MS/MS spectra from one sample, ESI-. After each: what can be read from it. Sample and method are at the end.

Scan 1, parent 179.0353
peak 59.0138 100 [C2H3O2-], peak 91.0556 17 [C7H7- (C2O4 lost)], peak 135.0455 34 [C8H7O2- (CO2 lost)], peak 135.0819 5
Which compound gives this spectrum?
Likely formula C9H8O4 ([M-H]-, ion C9H7O4-). Observed at 6.3 min. Energy setting: 40.
Possible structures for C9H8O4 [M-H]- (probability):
  50% Aspirin, CC(=O)Oc1ccccc1C(=O)O
  22% Phenylmalonic acid, O=C(O)C(C(=O)O)c1ccccc1
  4% 4-acetoxybenzoic acid, CC(=O)Oc1ccc(C(=O)O)cc1
  24% not listed

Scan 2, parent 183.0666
peak 57.0344 14 [C3H5O-], peak 59.0138 100 [C2H3O2-], peak 68.9959 8, peak 87.0091 5 [C3H3O3- (C6H8O lost)], peak 97.0657 4, peak 108.0219 7, peak 109.0659 6 [C7H9O- (C2H2O3 lost)], peak 112.9862 7, peak 113.0241 4, peak 121.0662 48 [C8H9O- (CH2O3 lost)],
peak 123.0456 16 [C7H7O2- (C2H4O2 lost)], peak 124.0531 10 [C7H8O2-•], peak 139.0769 38 [C8H11O2- (CO2 lost)], peak 139.1131 17, peak 165.0562 5 [C9H9O3- (H2O lost)], peak 183.0670 17 [C9H11O4- precursor]
What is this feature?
Ion formula C9H11O4-; adduct and structure open. Observed at 6.3 min. Energy setting: 40.

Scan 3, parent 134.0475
peak 72.9933 3, peak 73.9966 2, peak 75.1094 1, peak 76.0123 2, peak 91.0555 2, peak 92.0256 3 [C4H2N3- (CH2N2 lost)], peak 107.0365 10 [C4H3N4- (HCN lost)], peak 134.0473 100 [C5H4N5- precursor]
Identity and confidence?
Ion formula C5H4N5-; adduct and structure open. Observed at 6.3 min. Energy setting: 40.

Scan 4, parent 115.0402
peak 55.0188 21 [C3H3O- (C2H4O2 lost)], peak 59.0137 33 [C2H3O2- (C3H4O lost)], peak 63.9754 9, peak 71.0141 35 [C3H3O2- (C2H4O lost)], peak 71.0504 100 [C4H7O- (CO2 lost)], peak 85.0302 11 [C4H5O2- (CH2O lost)], peak 97.0300 11 [C5H5O2- (H2O lost)], peak 103.8516 10, peak 115.0404 88 [C5H7O3- precursor]
Best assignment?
Ion formula C5H7O3-; adduct and structure open. Observed at 6.4 min. Energy setting: 40.

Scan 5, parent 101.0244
peak 57.0345 100 [C3H5O- (CO2 lost)], peak 59.0137 13 [C2H3O2- (C2H2O lost)], peak 59.9387 5, peak 60.0171 14, peak 73.0298 15 [C3H5O2- (CO lost)], peak 80.9382 5, peak 101.0244 35 [C4H5O3- precursor]
Best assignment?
Ion formula C4H5O3-; adduct and structure open. Observed at 6.4 min. Energy setting: 40.

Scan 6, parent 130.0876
peak 59.0138 42 [C2H3O2- (C4H9N lost)], peak 73.0296 3 [C3H5O2- (C3H7N lost)], peak 87.0456 6 [C4H7O2- (C2H5N lost)], peak 88.0407 3 [C3H6NO2- (C3H6 lost)], peak 130.0876 100 [C6H12NO2- precursor]
What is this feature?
Ion formula C6H12NO2-; adduct and structure open. Observed at 6.4 min. Energy setting: 40.

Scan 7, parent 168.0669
peak 87.0091 6, peak 97.9884 3, peak 108.0458 11 [C6H6NO- (C2H4O2 lost)], peak 121.0535 8, peak 122.0615 59 [C7H8NO- (CH2O2 lost)], peak 125.0611 5, peak 132.8682 35, peak 135.0330 4, peak 138.0565 22 [C7H8NO2- (CH2O lost)], peak 150.0565 100 [C8H8NO2- (H2O lost)],
peak 166.0516 27, peak 168.0672 18 [C8H10NO3- precursor]
What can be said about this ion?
[M-H]- of pyridoxine (C8H11NO3); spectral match. Cc1ncc(CO)c(CO)c1O. Compound class: Organoheterocyclic compounds / Pyridines and derivatives. Observed at 6.5 min. Energy setting: 40.

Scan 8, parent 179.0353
peak 59.0138 100 [C2H3O2-], peak 91.0556 16 [C7H7- (C2O4 lost)], peak 135.0456 31 [C8H7O2- (CO2 lost)]
What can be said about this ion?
Likely formula C9H8O4 ([M-H]-, ion C9H7O4-). Observed at 6.5 min. Energy setting: 40.
Possible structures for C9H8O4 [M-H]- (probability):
  50% Aspirin, CC(=O)Oc1ccccc1C(=O)O
  22% Phenylmalonic acid, O=C(O)C(C(=O)O)c1ccccc1
  4% 4-acetoxybenzoic acid, CC(=O)Oc1ccc(C(=O)O)cc1
  24% not listed

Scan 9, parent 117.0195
peak 59.0138 100 [C2H3O2- (C2H2O2 lost)], peak 71.0504 24, peak 73.0296 9 [C3H5O2- (CO2 lost)], peak 87.0456 13, peak 99.9259 4
Annotation?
Ion formula C4H5O4-; adduct and structure open. Observed at 6.5 min. Energy setting: 40.

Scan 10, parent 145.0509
peak 57.0345 37 [C3H5O- (C3H4O3 lost)], peak 59.0137 22 [C2H3O2- (C4H6O2 lost)], peak 61.9883 19, peak 71.0141 27 [C3H3O2- (C3H6O2 lost)], peak 71.0505 100 [C4H7O- (C2H2O3 lost)], peak 72.9934 51 [C2HO3- (C4H8O lost)], peak 75.0090 28 [C2H3O3- (C4H6O lost)], peak 83.0509 19 [C5H7O- (CH2O3 lost)], peak 85.0302 15 [C4H5O2- (C2H4O2 lost)], peak 87.0092 36 [C3H3O3- (C3H6O lost)],
peak 89.0249 8 [C3H5O3- (C3H4O lost)], peak 101.0244 13 [C4H5O3- (C2H4O lost)], peak 101.0608 27 [C5H9O2- (CO2 lost)], peak 103.9569 10, peak 120.0665 9, peak 129.0563 11, peak 135.8840 8
What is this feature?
Ion formula C6H9O4-; adduct and structure open. Observed at 6.5 min. Energy setting: 40.

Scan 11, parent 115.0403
peak 55.0187 14 [C3H3O- (C2H4O2 lost)], peak 59.0138 53 [C2H3O2- (C3H4O lost)], peak 71.0141 45 [C3H3O2- (C2H4O lost)], peak 71.0505 100 [C4H7O- (CO2 lost)], peak 97.0294 17 [C5H5O2- (H2O lost)], peak 97.0405 15, peak 99.9259 28, peak 115.0402 80 [C5H7O3- precursor]
Best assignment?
Ion formula C5H7O3-; adduct and structure open. Observed at 6.6 min. Energy setting: 40.

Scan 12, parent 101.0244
peak 57.0345 100 [C3H5O- (CO2 lost)], peak 59.0137 11 [C2H3O2- (C2H2O lost)], peak 60.0172 6, peak 73.0297 10 [C3H5O2- (CO lost)], peak 73.0407 4, peak 82.0614 4, peak 101.0244 26 [C4H5O3- precursor]
Best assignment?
Ion formula C4H5O3-; adduct and structure open. Observed at 6.6 min. Energy setting: 40.

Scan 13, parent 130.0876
peak 59.0138 9 [C2H3O2- (C4H9N lost)], peak 73.0295 3 [C3H5O2- (C3H7N lost)], peak 86.0700 2, peak 88.0408 3 [C3H6NO2- (C3H6 lost)], peak 130.0877 100 [C6H12NO2- precursor]
Best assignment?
Ion formula C6H12NO2-; adduct and structure open. Observed at 6.6 min. Energy setting: 40.

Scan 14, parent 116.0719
peak 59.0138 29 [C2H3O2- (C3H7N lost)], peak 71.0504 5 [C4H7O- (CH3NO lost)], peak 73.0297 8 [C3H5O2- (C2H5N lost)], peak 74.0250 3 [C2H4NO2- (C3H6 lost)], peak 87.0454 4 [C4H7O2- (CH3N lost)], peak 98.0250 2, peak 99.9261 3, peak 116.0719 100 [C5H10NO2- precursor]
Annotation?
Ion formula C5H10NO2-; adduct and structure open. Class: Carboxylic acids and derivatives. Observed at 6.6 min. Energy setting: 40.

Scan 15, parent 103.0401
peak 57.0345 64 [C3H5O- (CH2O2 lost)], peak 59.0138 29 [C2H3O2- (C2H4O lost)], peak 71.1021 2, peak 73.0298 16 [C3H5O2- (CH2O lost)], peak 103.0402 100 [C4H7O3- precursor]
Which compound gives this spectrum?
Ion formula C4H7O3-; adduct and structure open. Observed at 6.7 min. Energy setting: 40.

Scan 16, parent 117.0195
peak 59.0138 100 [C2H3O2- (C2H2O2 lost)], peak 71.0505 8, peak 73.0298 14 [C3H5O2- (CO2 lost)], peak 87.0455 13, peak 117.0196 3 [C4H5O4- precursor]
Best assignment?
Ion formula C4H5O4-; adduct and structure open. Observed at 6.7 min. Energy setting: 40.

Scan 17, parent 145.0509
peak 57.0344 21 [C3H5O- (C3H4O3 lost)], peak 59.0137 11 [C2H3O2- (C4H6O2 lost)], peak 71.0141 36 [C3H3O2- (C3H6O2 lost)], peak 71.0504 100 [C4H7O- (C2H2O3 lost)], peak 72.9934 23 [C2HO3- (C4H8O lost)], peak 75.0091 16 [C2H3O3- (C4H6O lost)], peak 83.0505 21 [C5H7O- (CH2O3 lost)], peak 85.0299 13 [C4H5O2- (C2H4O2 lost)], peak 87.0091 16 [C3H3O3- (C3H6O lost)], peak 89.0248 22 [C3H5O3- (C3H4O lost)],
peak 101.0610 18 [C5H9O2- (CO2 lost)], peak 105.0175 9, peak 129.0365 9, peak 129.0560 8
What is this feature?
Ion formula C6H9O4-; adduct and structure open. Observed at 6.7 min. Energy setting: 40.

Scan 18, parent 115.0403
peak 59.0137 64 [C2H3O2- (C3H4O lost)], peak 71.0140 52 [C3H3O2- (C2H4O lost)], peak 71.0504 92 [C4H7O- (CO2 lost)], peak 87.0563 16, peak 97.0297 25 [C5H5O2- (H2O lost)], peak 99.9259 17, peak 115.0402 100 [C5H7O3- precursor]
What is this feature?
Likely formula C5H8O3 ([M-H]-, ion C5H7O3-). Observed at 6.8 min. Energy setting: 40.
Possible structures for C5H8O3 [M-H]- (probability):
  28% 5-oxopentanoate, O=CCCCC(=O)O
  3% 6-hydroxyoxan-2-one, O=C1CCCC(O)O1
  69% not listed

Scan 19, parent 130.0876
peak 59.0137 2 [C2H3O2- (C4H9N lost)], peak 85.0665 1 [C5H9O- (CH3NO lost)], peak 87.0453 4 [C4H7O2- (C2H5N lost)], peak 88.0408 4 [C3H6NO2- (C3H6 lost)], peak 99.0086 2, peak 130.0876 100 [C6H12NO2- precursor]
Which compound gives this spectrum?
Ion formula C6H12NO2-; adduct and structure open. Observed at 6.8 min. Energy setting: 40.

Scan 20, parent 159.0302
peak 57.0345 7 [C3H5O-], peak 59.0138 67 [C2H3O2-], peak 71.0504 5 [C4H7O- (C2O4 lost)], peak 95.0506 4, peak 97.0295 100 [C5H5O2- (CH2O3 lost)], peak 97.0660 8, peak 99.9259 20, peak 101.0246 4, peak 113.0609 8, peak 113.0974 10,
peak 114.9206 15, peak 114.9342 7, peak 114.9496 20, peak 115.0403 5 [C5H7O3- (CO2 lost)], peak 115.0767 8, peak 116.9287 74, peak 117.9287 3, peak 141.0561 3, peak 159.0310 5 [C6H7O5- precursor]
Best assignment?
Ion formula C6H7O5-; adduct and structure open. Observed at 6.8 min. Energy setting: 40.

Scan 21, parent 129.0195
peak 53.9383 8, peak 57.0345 64 [C3H5O- (C2O3 lost)], peak 59.0138 100 [C2H3O2- (C3H2O2 lost)], peak 71.0140 17 [C3H3O2- (C2H2O2 lost)], peak 83.0503 9, peak 85.0301 73 [C4H5O2- (CO2 lost)], peak 85.0664 92, peak 90.1248 10, peak 101.0245 15 [C4H5O3- (CO lost)], peak 111.0453 83,
peak 129.0197 32 [C5H5O4- precursor]
What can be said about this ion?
Likely formula C5H6O4 ([M-H]-, ion C5H5O4-). Observed at 6.8 min. Energy setting: 40.
Possible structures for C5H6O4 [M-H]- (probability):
  46% Itaconic acid, C=C(CC(=O)O)C(=O)O
  9% Acetylpyruvic acid, CC(=O)CC(=O)C(=O)O
  4% 3-hydroxy-3-methyloxolane-2,5-dione, CC1(O)CC(=O)OC1=O
  4% O=C1CCC(C(=O)O)O1
  37% not listed

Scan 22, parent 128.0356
peak 57.0343 2 [C3H5O- (C2HNO2 lost)], peak 59.0137 3 [C2H3O2- (C3H3NO lost)], peak 84.0456 2 [C4H6NO- (CO2 lost)], peak 85.0668 2, peak 128.0356 100 [C5H6NO3- precursor]
What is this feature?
Ion formula C5H6NO3-; adduct and structure open. Observed at 6.8 min. Energy setting: 40.

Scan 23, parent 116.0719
peak 59.0138 23 [C2H3O2- (C3H7N lost)], peak 71.0503 1 [C4H7O- (CH3NO lost)], peak 72.0456 3 [C3H6NO- (C2H4O lost)], peak 73.0298 8 [C3H5O2- (C2H5N lost)], peak 74.0209 1, peak 74.0249 5 [C2H4NO2- (C3H6 lost)], peak 87.0455 3 [C4H7O2- (CH3N lost)], peak 89.0153 1, peak 91.0455 1, peak 98.0249 2,
peak 99.9259 4, peak 105.9987 1, peak 116.0720 100 [C5H10NO2- precursor]
Identity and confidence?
Ion formula C5H10NO2-; adduct and structure open. Class: Carboxylic acids and derivatives. Observed at 6.8 min. Energy setting: 40.

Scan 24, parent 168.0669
peak 92.9280 12, peak 94.9250 14, peak 94.9810 4, peak 108.0455 10 [C6H6NO- (C2H4O2 lost)], peak 121.0536 8, peak 122.0613 51 [C7H8NO- (CH2O2 lost)], peak 126.9039 21, peak 132.8678 7, peak 135.0328 5, peak 138.0563 23 [C7H8NO2- (CH2O lost)],
peak 150.0564 100 [C8H8NO2- (H2O lost)], peak 166.0513 27, peak 168.0667 18 [C8H10NO3- precursor]
Identity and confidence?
pyridoxine, C8H11NO3, [M-H]-, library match (level 2). SMILES Cc1ncc(CO)c(CO)c1O. Belongs to Organoheterocyclic compounds / Pyridines and derivatives. Observed at 6.8 min. Energy setting: 40.

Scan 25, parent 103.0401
peak 57.0345 58 [C3H5O- (CH2O2 lost)], peak 59.0137 46 [C2H3O2- (C2H4O lost)], peak 73.0297 31 [C3H5O2- (CH2O lost)], peak 77.0097 6, peak 103.0403 100 [C4H7O3- precursor]
Best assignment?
Ion formula C4H7O3-; adduct and structure open. Observed at 6.9 min. Energy setting: 40.

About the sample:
Species: Mus musculus
Instrument: Thermo Q Exactive Plus Orbitrap
Preparation in this study: BMDMs extracted with cold 80:20 methanol/water; HILIC XBridge Amide column, pH 9 ammonium acetate/hydroxide and acetonitrile gradient; Q Exactive, positive/negative polarity switching, data-dependent MS2.
Treatment: untreated
Genotype: wild type
Material: bone marrow-derived macrophages
This injection: chromatography: HILIC; XBridge Amide (100 x 4.6mm, 3.5um)
Title: Apolipoprotein E suppresses hyperlipidemia-driven hematopoiesis & inflammation by controlling mitochondrial metabolism
